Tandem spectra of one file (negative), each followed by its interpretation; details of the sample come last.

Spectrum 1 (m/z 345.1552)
- 59.0139[100] C2H3O2-
- 87.0087[37] C3H3O3-
- 345.1559[31] precursor
- 113.0611[30] C6H9O2-
- 57.0347[24] C3H5O-
- 208.9399[18]
- 159.1055[16]
- 202.8774[15]
Which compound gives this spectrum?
The ion is C16H25O8-. Confidence 0.97. Eluted at 8.8 min. Energy setting: 30.

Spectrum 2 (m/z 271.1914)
- 271.1917[100] precursor
- 87.0091[99] C3H3O3- (loss of C12H24O)
- 59.0138[46] C2H3O2-
- 183.1020[38] C10H15O3- (loss of C5H12O)
- 170.0866[35]
- 57.0239[31]
Annotation?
The ion is C15H27O4-. Confidence 0.97. Eluted at 8.8 min. Energy setting: 30.

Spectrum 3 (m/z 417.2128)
- 59.0139[100] C2H3O2-
- 87.0088[13] C3H3O3-
- 97.0655[11] C6H9O-
- 310.8932[9]
- 193.1237[9] C12H17O2-
Annotation?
The ion is C20H33O9-. Confidence 0.90. Eluted at 8.8 min. Energy setting: 30.

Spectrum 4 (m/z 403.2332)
- 59.0139[100] C2H3O2-
- 113.0610[39] C6H9O2-
- 97.0662[33] C6H9O-
- 87.0087[23] C3H3O3-
- 57.0345[21] C3H5O-
- 92.0918[16]
- 161.0090[16] C5H5O6-
- 262.1948[15] C17H26O2-•
Best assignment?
The ion is C20H35O8-. Confidence 0.98. Eluted at 8.8 min. Energy setting: 30.

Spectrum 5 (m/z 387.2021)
- 59.0139[100] C2H3O2-
- 387.2053[39] precursor
- 87.0085[34] C3H3O3-
- 232.8718[15]
- 302.3583[14]
- 99.0456[14] C5H7O2-
- 52.0197[14]
What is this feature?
The ion is C19H31O8-. Confidence 0.99. Eluted at 8.8 min. Energy setting: 30.

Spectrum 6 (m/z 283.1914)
- 283.1937[100] precursor
- 239.1660[42] C14H23O3- (loss of C2H4O)
- 83.0502[40] C5H7O-
- 99.0452[28] C5H7O2- (loss of C11H20O2)
- 59.0137[27] C2H3O2-
- 81.0352[23] C5H5O-
Best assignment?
The ion is C16H27O4-. Confidence 0.99. Eluted at 8.8 min. Energy setting: 30.

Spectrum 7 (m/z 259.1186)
- 259.1194[100] precursor
- 87.0088[81] C3H3O3- (loss of C9H16O3)
- 59.0139[69] C2H3O2-
- 99.0452[23] C5H7O2- (loss of C7H12O4)
- 73.0296[15] C3H5O2- (loss of C9H14O4)
- 57.0347[11] C3H5O-
- 143.0729[10]
- 125.0620[10]
What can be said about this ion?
The ion is C12H19O6-. Confidence 1.00. Eluted at 8.8 min. Energy setting: 30.

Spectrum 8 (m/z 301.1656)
- 59.0138[100] C2H3O2-
- 301.1661[46] precursor
- 99.0458[23] C5H7O2-
- 87.0089[23] C3H3O3-
- 85.0652[15] C5H9O-
Best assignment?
The ion is C15H25O6-. Confidence 0.99. Eluted at 8.8 min. Energy setting: 30.

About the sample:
Organism: Caenorhabditis elegans
MS platform: Thermo Orbitrap ID-X Tribrid
Material: whole worms (day 1 adults)
Medium: NGM plates with OP50, 51 mM NaCl
Time: day 1 adult
Method: negative mode lipidomics, C18
Genotype: osm-8(dr170) mutant
Sample: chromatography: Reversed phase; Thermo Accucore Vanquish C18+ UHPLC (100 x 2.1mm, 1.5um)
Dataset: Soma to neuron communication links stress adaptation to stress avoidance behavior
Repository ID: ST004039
